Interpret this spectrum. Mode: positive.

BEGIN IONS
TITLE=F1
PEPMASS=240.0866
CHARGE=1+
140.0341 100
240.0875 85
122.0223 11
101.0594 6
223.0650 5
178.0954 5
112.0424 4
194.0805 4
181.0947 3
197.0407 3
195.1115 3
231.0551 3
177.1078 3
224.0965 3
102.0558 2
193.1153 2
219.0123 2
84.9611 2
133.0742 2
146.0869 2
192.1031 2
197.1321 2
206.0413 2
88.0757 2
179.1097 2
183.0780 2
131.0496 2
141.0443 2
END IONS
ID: Ion C11H14NO5+, likely [M+H]+ of C11H13NO5; structure open. Estimated probability 0.95. RT = 54 s.
Annotated peaks: 240.0875: precursor; 140.0341: C6H6NO3+; 101.0594: C5H9O2+

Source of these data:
Source: Mus musculus
Instrument: maXis
Strain: FVB
Health: no IgA
Material: feces
Antibiotics: none
Method: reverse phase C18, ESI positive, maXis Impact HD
Time: 4 months
Treatment: normal chow diet
Extract: ethanol-water (9:1)
Project: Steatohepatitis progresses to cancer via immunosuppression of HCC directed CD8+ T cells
